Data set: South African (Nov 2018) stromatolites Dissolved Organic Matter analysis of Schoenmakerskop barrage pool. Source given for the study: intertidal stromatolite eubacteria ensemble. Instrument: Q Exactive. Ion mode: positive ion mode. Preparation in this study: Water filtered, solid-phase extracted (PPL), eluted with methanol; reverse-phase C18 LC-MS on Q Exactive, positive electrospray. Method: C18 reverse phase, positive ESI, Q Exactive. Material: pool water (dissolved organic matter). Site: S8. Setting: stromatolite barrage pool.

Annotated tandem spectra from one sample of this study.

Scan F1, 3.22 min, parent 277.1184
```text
'277.1187' '999' "C14H17N2O4+ precursor"
'260.1298' '12'
'259.1478' '43'
'259.1078' '383' "C14H15N2O3+ (loss of H2O)"
'259.0728' '16'
'233.1287' '22' "C13H17N2O2+ (loss of CO2)"
'233.0933' '17'
'231.1502' '14'
'231.1133' '134' "C13H15N2O2+ (loss of CH2O2)"
'221.0559' '23' "C10H9N2O4+ (loss of C4H8)"
'217.0999' '22'
'215.1183' '19' "C13H15N2O+ (loss of CH2O3)"
'213.1026' '12'
'189.1037' '18'
'188.0940' '14'
'177.0654' '18' "C9H9N2O2+ (loss of C5H8O2)"
'161.0957' '16' "C11H13O+ (loss of C3H4N2O3)"
'147.0552' '16' "C8H7N2O+ (loss of C6H10O3)"
'130.0863' '19' "C6H12NO2+ (loss of C8H5NO2)"
'125.0711' '26' "C6H9N2O+ (loss of C8H8O3)"
'85.0842' '15'
'84.0809' '154' "C5H10N+ (loss of C9H7NO4)"
```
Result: Ion formula C14H17N2O4+; adduct and structure open. Confidence 0.99.

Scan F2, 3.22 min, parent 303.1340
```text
'303.1342' '999' "C16H19N2O4+ precursor"
'285.1234' '88' "C16H17N2O3+ (loss of H2O)"
'285.0878' '26'
'275.1388' '18'
'271.1076' '225' "C15H15N2O3+ (loss of CH4O)"
'267.1124' '24' "C16H15N2O2+ (loss of 2 H2O)"
'259.1443' '37' "C15H19N2O2+ (loss of CO2)"
'259.1079' '21'
'257.1297' '14'
'257.0930' '12'
'243.1128' '553' "C14H15N2O2+ (loss of C2H4O2)"
'241.1334' '20'
'215.1184' '34' "C13H15N2O+ (loss of C3H4O3)"
'121.0647' '13'
```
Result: Ion formula C16H19N2O4+; adduct and structure open. Confidence 0.99.

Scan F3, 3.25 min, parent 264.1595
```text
'264.1596' '999' "C15H22NO3+ precursor"
'246.1489' '409' "C15H20NO2+ (loss of H2O)"
'246.1119' '63'
'246.0747' '10'
'232.1163' '39'
'228.1378' '9'
'228.1015' '9'
'218.1164' '10'
'176.1067' '9'
'172.0963' '12'
'150.0911' '9'
'121.0841' '52'
'120.0807' '42' "C8H10N+ (loss of C7H12O3)"
'117.0742' '39'
'116.0705' '82' "C5H10NO2+ (loss of C10H12O)"
'98.0600' '115' "C5H8NO+ (loss of C10H14O2)"
'91.0542' '17' "C7H7+ (loss of C8H15NO3)"
```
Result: Ion C15H22NO3+, likely [M+H]+ of C15H21NO3; structure open. Confidence 0.90.
Chance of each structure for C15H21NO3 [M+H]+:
  Preubetain C, CN1C(CCC(=O)O)CC(O)C1Cc1ccccc1: 0.41
  CC1CC(O)C2C(O)C(O)CN2C1c1ccccc1: 0.04
  something else: 0.55

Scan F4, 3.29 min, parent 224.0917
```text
'224.0915' '155' "C11H14NO4+ precursor"
'207.1129' '30'
'206.1534' '41'
'206.1172' '118'
'206.0804' '52' "C11H12NO3+ (loss of H2O)"
'196.1331' '31'
'178.1222' '47'
'178.0854' '33'
'164.0704' '528' "C9H10NO2+ (loss of C2H4O2)"
'152.1432' '29'
'151.1355' '28'
'136.1119' '42' "C9H14N+ (loss of C2O4)"
'126.0218' '135'
'121.0647' '999' "C8H9O+ (loss of C3H5NO3)"
'99.0803' '22'
'93.0698' '39'
```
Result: Ion formula C11H14NO4+; adduct and structure open. Confidence 1.00.

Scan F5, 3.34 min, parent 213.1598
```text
'213.1591' '999' "C11H21N2O2+ precursor"
'195.1491' '281' "C11H19N2O+ (loss of H2O)"
'195.1013' '72'
'177.0909' '67'
'167.1522' '42'
'167.0701' '51'
'153.1273' '135' "C10H17O+ (loss of CH4N2O)"
'153.0909' '54' "C9H13O2+ (loss of C2H8N2)"
'153.0547' '33'
'149.0961' '58' "C10H13O+ (loss of CH8N2O)"
'149.0598' '36'
'135.1167' '732' "C10H15+ (loss of CH6N2O2)"
'135.0804' '114'
'121.0648' '49' "C8H9O+ (loss of C3H12N2O)"
'111.0439' '38' "C6H7O2+ (loss of C5H14N2)"
'109.1012' '127' "C8H13+ (loss of C3H8N2O2)"
'109.0649' '45' "C7H9O+ (loss of C4H12N2O)"
'107.0855' '139' "C8H11+ (loss of C3H10N2O2)"
'99.0439' '34' "C5H7O2+ (loss of C6H14N2)"
'95.0854' '62' "C7H11+ (loss of C4H10N2O2)"
'93.0699' '93' "C7H9+ (loss of C4H12N2O2)"
'87.0553' '49' "C3H7N2O+ (loss of C8H14O)"
```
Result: Ion formula C11H21N2O2+; adduct and structure open. Confidence 0.99.

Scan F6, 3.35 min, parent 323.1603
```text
'323.1611' '955' "C16H23N2O5+ precursor"
'305.1501' '92' "C16H21N2O4+ (loss of H2O)"
'305.1118' '32'
'291.1337' '180' "C15H19N2O4+ (loss of CH4O)"
'287.1378' '22'
'277.1176' '21'
'273.1232' '999' "C15H17N2O3+ (loss of CH6O2)"
'263.1404' '22'
'214.1098' '88'
'213.1026' '64' "C13H13N2O+ (loss of C3H10O4)"
'140.0704' '25'
```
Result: Ion C16H23N2O5+, likely [M+H]+ of C16H22N2O5; structure open. Confidence 0.77.
Chance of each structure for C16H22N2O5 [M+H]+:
  Terezine C, COC1=NC(OC)(C(C)C)C(=O)NC1(O)C(O)c1ccccc1: 0.18
  something else: 0.82

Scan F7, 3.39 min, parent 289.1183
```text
'289.1187' '999' "C15H17N2O4+ precursor"
'271.1076' '649' "C15H15N2O3+ (loss of H2O)"
'245.1283' '146' "C14H17N2O2+ (loss of CO2)"
'243.1131' '26' "C14H15N2O2+ (loss of CH2O2)"
'225.1025' '27' "C14H13N2O+ (loss of CH2O2 + H2O)"
'210.0786' '21'
'197.1071' '34' "C13H13N2+ (loss of C2H4O4)"
'182.0836' '16'
```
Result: Ion formula C15H17N2O4+; adduct and structure open. Confidence 1.00.

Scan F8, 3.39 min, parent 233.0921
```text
'233.0921' '999' "C12H13N2O3+ precursor"
'215.1168' '18'
'215.0816' '582' "C12H11N2O2+ (loss of H2O)"
'172.0755' '24' "C11H10NO+ (loss of CH3NO2)"
```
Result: Ion C12H13N2O3+, likely [M+H]+ of C12H12N2O3; structure open. Confidence 0.84.
Chance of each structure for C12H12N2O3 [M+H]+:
  nalidixic acid, CCn1cc(C(=O)O)c(=O)c2ccc(C)nc21: 0.25
  COc1ccc2nc3n(c(=O)c2c1)CCC3O: 0.07
  something else: 0.68

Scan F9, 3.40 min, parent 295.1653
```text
'295.1653' '999' "C15H23N2O4+ precursor"
'277.1543' '293' "C15H21N2O3+ (loss of H2O)"
'277.1183' '62'
'263.1393' '40' "C14H19N2O3+ (loss of CH4O)"
'259.1434' '24' "C15H19N2O2+ (loss of 2 H2O)"
'251.1736' '29'
'249.1597' '40' "C14H21N2O2+ (loss of CH2O2)"
'249.1225' '17' "C13H17N2O3+ (loss of C2H6O)"
'245.1290' '26' "C14H17N2O2+ (loss of CH6O2)"
'231.1502' '27'
'217.1352' '27'
'208.0272' '36'
'190.0164' '24'
'170.1174' '232' "C9H16NO2+ (loss of C6H7NO2)"
'167.0929' '48'
'164.1307' '17'
'136.0756' '230' "C8H10NO+ (loss of C7H13NO3)"
'134.0963' '21' "C9H12N+ (loss of C6H11NO4)"
'126.0550' '27' "C6H8NO2+ (loss of C9H15NO2)"
'121.0650' '18' "C8H9O+ (loss of C7H14N2O3)"
'100.0391' '22' "C4H6NO2+ (loss of C11H17NO2)"
'88.1121' '21' "C5H14N+"
```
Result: Ion C15H23N2O4+, likely [M+H]+ of C15H22N2O4; structure open. Confidence 0.84.

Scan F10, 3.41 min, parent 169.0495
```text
'169.0494' '550' "C8H9O4+ precursor"
'154.0260' '38'
'151.0753' '129'
'151.0389' '22'
'141.0545' '999' "C7H9O3+ (loss of CO)"
'126.0310' '200' "C6H6O3+•"
'123.0803' '158'
'111.0440' '232' "C6H7O2+ (loss of C2H2O2)"
'111.0076' '50' "C5H3O3+ (loss of C3H6O)"
'109.0647' '430'
'109.0284' '306' "C6H5O2+ (loss of C2H4O2)"
'107.0855' '31'
'95.0854' '24'
'95.0491' '22'
'81.0700' '48' "C6H9+ (loss of C2O4)"
'81.0336' '60' "C5H5O+ (loss of C3H4O3)"
```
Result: Ion formula C8H9O4+; adduct and structure open. Confidence 1.00.

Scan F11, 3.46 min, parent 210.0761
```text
'210.0759' '524' "C10H12NO4+ precursor"
'192.0653' '999' "C10H10NO3+ (loss of H2O)"
'169.0494' '30'
'162.0549' '310' "C9H8NO2+ (loss of CH4O2)"
'121.0283' '160' "C7H5O2+ (loss of C3H7NO2)"
'120.0443' '28'
```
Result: Ion C10H12NO4+, likely [M+H]+ of C10H11NO4; structure open. Confidence 0.77.

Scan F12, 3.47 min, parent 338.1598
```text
'338.1605' '999' "C17H24NO6+ precursor"
'320.1507' '72'
'306.0963' '35'
'302.1387' '205' "C17H20NO4+ (loss of 2 H2O)"
'278.1388' '36' "C15H20NO4+ (loss of C2H4O2)"
'274.1437' '120' "C16H20NO3+ (loss of CH2O2 + H2O)"
'271.1195' '18'
'260.1278' '18' "C15H18NO3+ (loss of C2H6O3)"
'256.0970' '43' "C15H14NO3+ (loss of C2H10O3)"
'253.1091' '23' "C16H15NO2+•"
'247.0966' '38' "C14H15O4+ (loss of C3H9NO2)"
'243.1254' '26' "C15H17NO2+•"
'229.0860' '19' "C14H13O3+ (loss of C3H11NO3)"
'228.1007' '21'
'226.1224' '58' "C15H16NO+ (loss of C2H8O5)"
'214.0857' '19'
'182.0810' '22' "C9H12NO3+ (loss of C8H12O3)"
'180.0652' '64' "C9H10NO3+ (loss of C8H14O3)"
'168.0655' '53' "C8H10NO3+ (loss of C9H14O3)"
'154.0498' '136' "C7H8NO3+ (loss of C10H16O3)"
'149.0960' '21' "C10H13O+ (loss of C7H11NO5)"
'142.0498' '28' "C6H8NO3+ (loss of C11H16O3)"
```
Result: Ion C17H24NO6+, likely [M+H]+ of C17H23NO6; structure open. Confidence 0.88.

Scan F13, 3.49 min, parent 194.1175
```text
'194.1174' '999' "C11H16NO2+ precursor"
'176.1060' '17' "C11H14NO+ (loss of H2O)"
'176.0697' '28'
'170.9733' '8'
'166.1221' '21' "C10H16NO+ (loss of CO)"
'166.0859' '13'
'152.0701' '11'
'148.0750' '20' "C9H10NO+ (loss of C2H6O)"
'136.0756' '8'
'135.0440' '123' "C8H7O2+ (loss of C3H9N)"
'134.0597' '11'
'109.0522' '371' "C6H7NO+•"
'108.0443' '61' "C6H6NO+ (loss of C5H10O)"
'107.0493' '9'
```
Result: Ion C11H16NO2+, likely [M+H]+ of C11H15NO2; structure open. Confidence 0.86.

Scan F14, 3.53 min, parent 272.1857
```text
'272.1860' '486' "C14H26NO4+ precursor"
'204.1230' '999' "C9H18NO4+ (loss of C5H8)"
'202.1072' '22'
'168.1018' '149' "C9H14NO2+ (loss of C5H12O2)"
'140.1069' '158' "C8H14NO+ (loss of C6H12O3)"
'104.0705' '76' "C4H10NO2+ (loss of C10H16O2)"
'101.0597' '177' "C5H9O2+ (loss of C9H17NO2)"
'98.0600' '82' "C5H8NO+ (loss of C9H18O3)"
'87.0441' '74' "C4H7O2+ (loss of C10H19NO2)"
'86.0601' '51' "C4H8NO+ (loss of C10H18O3)"
```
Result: Ion formula probably C14H26NO4+. Confidence 0.80.

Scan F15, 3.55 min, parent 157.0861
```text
'157.0857' '999' "C8H13O3+ precursor"
'143.0702' '84' "C7H11O3+ (loss of CH2)"
'139.0753' '390' "C8H11O2+ (loss of H2O)"
'125.0597' '737' "C7H9O2+ (loss of CH4O)"
'111.0804' '129' "C7H11O+ (loss of CH2O2)"
'107.0491' '174' "C7H7O+ (loss of CH6O2)"
'99.0440' '35' "C5H7O2+ (loss of C3H6O)"
'97.0648' '111' "C6H9O+ (loss of C2H4O2)"
'97.0283' '16'
'95.0491' '18'
'93.0699' '20'
'83.0493' '649' "C5H7O+ (loss of C3H6O2)"
'81.0701' '69' "C6H9+ (loss of C2H4O3)"
'79.0544' '106' "C6H7+ (loss of C2H6O3)"
'75.0443' '37' "C3H7O2+ (loss of C5H6O)"
```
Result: Ion formula C8H13O3+; adduct and structure open. Confidence 1.00.

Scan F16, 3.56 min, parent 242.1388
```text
'224.2011' '49'
'224.1646' '59'
'224.1273' '644' "C12H18NO3+ (loss of H2O)"
'224.0908' '236'
'224.0192' '51'
'210.0763' '150'
'207.1012' '43' "C12H15O3+ (loss of H2O + NH3)"
'206.1168' '75' "C12H16NO2+ (loss of 2 H2O)"
'197.0698' '189'
'196.1000' '58'
'192.0649' '116'
'182.0806' '75' "C9H12NO3+ (loss of C3H8O)"
'179.0702' '75' "C10H11O3+ (loss of C2H9NO)"
'178.1212' '57'
'164.1066' '203' "C10H14NO+ (loss of C2H6O3)"
'164.0702' '50' "C9H10NO2+ (loss of C3H10O2)"
'140.0706' '45' "C7H10NO2+ (loss of C5H10O2)"
'122.0600' '44' "C7H8NO+ (loss of C5H12O3)"
'121.0284' '639' "C7H5O2+ (loss of C5H15NO2)"
'104.0705' '461' "C4H10NO2+ (loss of C8H10O2)"
'98.0965' '98' "C6H12N+ (loss of C6H8O4)"
'86.0601' '999' "C4H8NO+ (loss of C8H12O3)"
```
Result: Ion formula C12H20NO4+; adduct and structure open. Confidence 1.00.

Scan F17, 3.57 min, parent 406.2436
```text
'406.2440' '925' "C19H36NO8+ precursor"
'388.2327' '206' "C19H34NO7+ (loss of H2O)"
'388.1456' '26'
'374.2172' '999' "C18H32NO7+ (loss of CH4O)"
'356.2067' '181' "C18H30NO6+ (loss of CH6O2)"
'338.1958' '31'
'236.1492' '994' "C10H22NO5+ (loss of C9H14O3)"
'144.1019' '136' "C7H14NO2+"
'139.0753' '47' "C8H11O2+"
'111.0806' '27'
'93.0699' '70' "C7H9+"
```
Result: Ion formula probably C19H36NO8+. Class: Fatty Acyls. Confidence 0.88.

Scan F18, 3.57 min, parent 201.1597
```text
'201.1594' '117' "C10H21N2O2+ precursor"
'131.1178' '298' "C6H15N2O+ (loss of C4H6O)"
'114.0913' '999' "C6H12NO+ (loss of C4H9NO)"
'113.1073' '384' "C6H13N2+ (loss of C4H8O2)"
'109.1012' '21'
```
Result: Ion C10H21N2O2+, likely [M+H]+ of C10H20N2O2; structure open. Confidence 0.98.

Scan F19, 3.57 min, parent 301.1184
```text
'301.1187' '999' "C16H17N2O4+ precursor"
'283.1075' '769' "C16H15N2O3+ (loss of H2O)"
'273.1230' '16'
'265.0966' '66' "C16H13N2O2+ (loss of 2 H2O)"
'257.1279' '55' "C15H17N2O2+ (loss of CO2)"
'255.1122' '40' "C15H15N2O2+ (loss of CH2O2)"
'237.1020' '95' "C15H13N2O+ (loss of CH2O2 + H2O)"
'209.1071' '79' "C14H13N2+ (loss of C2H4O4)"
```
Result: Ion C16H17N2O4+, likely [M+H]+ of C16H16N2O4; structure open. Confidence 0.87.
Chance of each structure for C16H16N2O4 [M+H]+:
  O=C(O)CCc1ccnc(-c2cc(CCC(=O)O)ccn2)c1: 0.06
  Nc1ccc(-c2ccc(N)c(CC(=O)O)c2)cc1CC(=O)O: 0.04
  something else: 0.90

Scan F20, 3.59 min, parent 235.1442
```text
'235.1443' '999' "C13H19N2O2+ precursor"
'217.1338' '993' "C13H17N2O+ (loss of H2O)"
'217.0996' '25'
'217.0618' '26'
'217.0140' '24'
'203.1180' '111' "C12H15N2O+ (loss of CH4O)"
'202.1098' '37'
'199.0497' '23'
'189.1403' '44'
'189.0914' '22'
'174.1151' '42'
'161.0957' '21'
'105.0711' '22'
```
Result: Ion formula C13H19N2O2+; adduct and structure open. Confidence 0.98.
